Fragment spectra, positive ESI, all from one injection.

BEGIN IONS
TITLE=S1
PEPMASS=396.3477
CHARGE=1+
69.0703 5 C5H9+
71.0495 5 C4H7O+
81.0701 5 C6H9+
83.0857 4 C6H11+
86.0966 100 C5H12N+
87.0999 6
95.0856 7 C7H11+
109.1014 5 C8H13+
132.1023 58 C6H14NO2+
133.1058 5
135.1172 6 C10H15+
149.1329 5 C11H17+
255.2111 17
285.2579 6 C21H33+
END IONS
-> C24H46NO3+; most likely C24H45NO3 as [M+H]+. No structure assigned. Likely class: Carboxylic acids and derivatives. Eluted at 7.0 min.

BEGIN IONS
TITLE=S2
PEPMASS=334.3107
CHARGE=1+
55.0548 5 C4H7+
57.0704 12 C4H9+
59.0495 4 C3H7O+
67.0546 10 C5H7+
69.0702 9 C5H9+
74.0965 4 C4H12N+
81.0336 5 C5H5O+
81.0701 17 C6H9+
83.0856 6 C6H11+
90.9766 6
91.8886 5
95.0856 18 C7H11+
97.0649 12 C6H9O+
98.0602 4 C5H8NO+
99.0442 4
101.0598 8
107.0857 5 C8H11+
109.0650 8 C7H9O+
109.1013 10 C8H13+
111.0444 4
113.0599 6
115.0755 12
119.0857 4 C9H11+
123.0810 5 C8H11O+
123.1173 6 C9H15+
169.0860 5
295.1160 4
334.3107 100 C22H40NO+ precursor
END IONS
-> Composition C22H40NO+; not identified further. Eluted at 7.0 min.

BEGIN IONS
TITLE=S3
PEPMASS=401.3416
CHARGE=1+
57.0704 11 C4H9+
69.0702 15 C5H9+
71.0859 9 C5H11+
81.0701 12 C6H9+
83.0858 10 C6H11+
91.0542 8 C7H7+
95.0856 29 C7H11+
97.0649 17 C6H9O+
97.1014 8 C7H13+
105.0701 14 C8H9+
109.1014 32 C8H13+
121.1016 15 C9H13+
123.0806 9 C8H11O+
131.0859 11 C10H11+
133.1015 33 C10H13+
135.1174 13 C10H15+
145.1016 12 C11H13+
147.1171 10 C11H15+
149.1328 7 C11H17+
157.1015 25 C12H13+
159.1170 10 C12H15+
163.1120 14 C11H15O+
253.1953 10
365.3197 28 C27H41+ (2 H2O lost)
366.3244 9
383.3312 100 C27H43O+ (H2O lost)
384.3347 32
401.3421 26 C27H45O2+ precursor
END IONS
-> C27H45O2+; most likely C27H44O2 as [M+H]+. No structure assigned. Eluted at 7.1 min.
Possible structures for C27H44O2 [M+H]+ (probability): alfacalcidol, C=C1C(=CC=C2CCCC3(C)C2CCC3C(C)CCCC(C)C)CC(O)CC1O (0.38); C=C1CCC(O)CC1=CC=C1C(O)CCC2(C)C1CCC2C(C)CCCC(C)C (0.09); CC(C)CCCC(C)C1CCC2C3CC(O)C4=CC(=O)CCC4(C)C3CCC12C (0.09); 25-Hydroxytachysterol 3, CC1=C(C=CC2=CCCC3(C)C2CCC3C(C)CCCC(C)(C)O)CC(O)CC1 (0.04); none of these (0.40)

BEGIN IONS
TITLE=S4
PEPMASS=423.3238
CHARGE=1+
60.9398 4
60.9999 4
70.9390 4
89.0598 16
95.0856 10 C7H11+
97.0649 8 C6H9O+
109.1014 13 C8H13+
121.1015 7 C9H13+
123.1172 8 C9H15+
133.0863 7
135.1172 5 C10H15+
239.1491 10
321.1648 5
352.9258 5
372.1747 5
400.3781 5
423.3239 100 C27H44NaO2+ precursor
END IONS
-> C27H44NaO2+; most likely C27H44O2 as [M+Na]+. No structure assigned. This ion alone may not settle the call. Eluted at 7.1 min.

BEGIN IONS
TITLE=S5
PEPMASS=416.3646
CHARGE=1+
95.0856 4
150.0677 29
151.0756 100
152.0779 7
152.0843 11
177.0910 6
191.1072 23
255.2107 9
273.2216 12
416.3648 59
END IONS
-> No confident match or formula. Eluted at 7.2 min.

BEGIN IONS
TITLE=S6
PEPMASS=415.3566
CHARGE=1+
69.0703 14 C5H9+
73.0288 11 C3H5O2+
81.0701 18 C6H9+
83.0857 14 C6H11+
89.0599 12
95.0856 41 C7H11+
97.0649 12 C6H9O+
107.0856 17 C8H11+
109.1015 28 C8H13+
111.0805 39 C7H11O+
119.0858 100 C9H11+
123.1171 16 C9H15+
133.1015 13 C10H13+
135.1172 22 C10H15+
137.0966 31 C9H13O+
147.1171 28 C11H15+
150.0679 12 C9H10O2+•
151.0757 44 C9H11O2+
159.1169 14 C12H15+
161.1328 16 C12H17+
171.1171 30 C13H15+
289.2536 14 C20H33O+
373.2690 43
374.2726 35
379.3370 34 C28H43+ (2 H2O lost)
380.3391 16
397.3467 78 C28H45O+ (H2O lost)
398.3508 33
END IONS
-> Composition C28H47O2+; not identified further. Eluted at 7.4 min.

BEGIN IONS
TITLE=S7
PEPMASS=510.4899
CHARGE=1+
81.0703 4 C6H9+
82.0655 8 C5H8N+
95.0858 4 C7H11+
208.2062 17 C14H26N+
224.2375 12 C15H30N+
236.2375 100 C16H30N+
237.2411 18
254.2480 11 C16H32NO+
264.2688 40 C18H34N+
265.2729 6
282.2806 5 C18H36NO+
END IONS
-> Fragments are those of a ceramide. Mass fits Cer 32:1;O2, C32H63NO3, as [M+H]+. Sum composition; the individual chains are not resolved. Eluted at 7.4 min.

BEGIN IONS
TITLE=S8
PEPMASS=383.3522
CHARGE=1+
55.0548 7 C4H7+
57.0704 48 C4H9+
67.0546 27 C5H7+
69.0702 38 C5H9+
71.0858 27 C5H11+
81.0701 77 C6H9+
83.0857 41 C6H11+
85.1013 16 C6H13+
95.0856 100 C7H11+
97.0649 12 C6H9O+
97.1013 50 C7H13+
109.0652 10 C7H9O+
109.1014 63 C8H13+
111.1171 24 C8H15+
113.0963 8 C7H13O+
119.0859 7 C9H11+
123.1171 41 C9H15+
125.1327 7 C9H17+
133.1016 9 C10H13+
135.1171 7 C10H15+
137.1329 20 C10H17+
151.1484 8 C11H19+
159.1174 10 C12H15+
163.1485 7 C12H19+
165.1637 9 C12H21+
179.1796 8 C13H23+
319.3362 11 C23H43+ (CH2O2 + H2O lost)
367.3371 14
END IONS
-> Composition C24H47O3+; not identified further. Eluted at 7.7 min.

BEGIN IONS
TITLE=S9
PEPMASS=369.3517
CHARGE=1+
57.0704 15 C4H9+
67.0546 14 C5H7+
69.0702 19 C5H9+
71.0858 16 C5H11+
81.0700 51 C6H9+
83.0857 28 C6H11+
93.0699 17 C7H9+
95.0856 59 C7H11+
97.1013 20 C7H13+
105.0700 15 C8H9+
107.0856 23 C8H11+
109.1013 62 C8H13+
111.1170 14 C8H15+
119.0858 17 C9H11+
121.1014 23 C9H13+
123.1170 25 C9H15+
133.1015 22 C10H13+
135.1171 55 C10H15+
147.1171 87 C11H15+
149.1327 26 C11H17+
161.1325 73 C12H17+
163.1482 12 C12H19+
175.1484 30 C13H19+
189.1642 17 C14H21+
203.1797 13 C15H23+
215.1796 16 C16H23+
243.2108 13 C18H27+
369.3517 100 C27H45+ precursor
END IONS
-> Composition C27H45+; not identified further. Likely class: Steroids and steroid derivatives. Eluted at 7.8 min.

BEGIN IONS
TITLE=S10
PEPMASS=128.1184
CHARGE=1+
59.0608 9
60.0448 4
70.0654 27 C4H8N+ (C2H6N2 lost)
83.0605 5 C4H7N2+ (C2H7N lost)
84.0809 7 C5H10N+ (CH4N2 lost)
85.0761 9
111.0919 100 C6H11N2+ (NH3 lost)
112.0951 7
128.1185 18 C6H14N3+ precursor
END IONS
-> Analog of 1-Methylhistamine (Cn1cnc(CCN)c1); mass difference +2.0157, +H2. 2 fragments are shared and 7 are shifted. That gives C6H13N3 ([M+H]+). The link is tentative. Eluted at 7.8 min.

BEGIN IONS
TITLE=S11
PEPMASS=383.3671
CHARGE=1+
57.0704 18 C4H9+
69.0702 17 C5H9+
71.0859 20 C5H11+
81.0701 43 C6H9+
83.0857 21 C6H11+
93.0698 11 C7H9+
95.0856 52 C7H11+
97.1013 26 C7H13+
105.0700 11 C8H9+
107.0857 18 C8H11+
109.1014 44 C8H13+
111.1169 16 C8H15+
119.0859 15 C9H11+
121.1014 24 C9H13+
123.1171 24 C9H15+
133.1015 19 C10H13+
135.1171 40 C10H15+
137.1329 12 C10H17+
147.1171 66 C11H15+
149.1327 24 C11H17+
161.1326 55 C12H17+
175.1485 20 C13H19+
189.1644 18 C14H21+
203.1799 18 C15H23+
215.1794 13 C16H23+
257.2265 12 C19H29+
301.2892 14 C22H37+ (C6H10 lost)
383.3673 100 C28H47+ precursor
END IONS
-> Composition C28H47+; not identified further. Likely class: Steroids and steroid derivatives. Eluted at 8.2 min.
Possible structures (probability): Campesterol, CC(C)C(C)CCC(C)C1CCC2C3CC=C4CC(O)CCC4(C)C3CCC12C as [M+H-H2O]+ (0.26); 6alpha-hydroxycampestanol, CC(C)C(C)CCC(C)C1CCC2C3CC(O)C4CC(O)CCC4(C)C3CCC12C as [M+H-2H2O]+ (0.04); none of these (0.70)

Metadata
Species: Homo sapiens
MS platform: Q Exactive
Preparation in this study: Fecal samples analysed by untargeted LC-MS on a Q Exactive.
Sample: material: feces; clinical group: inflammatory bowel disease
Title: IBD Stool Samples Metabolomics
Tags: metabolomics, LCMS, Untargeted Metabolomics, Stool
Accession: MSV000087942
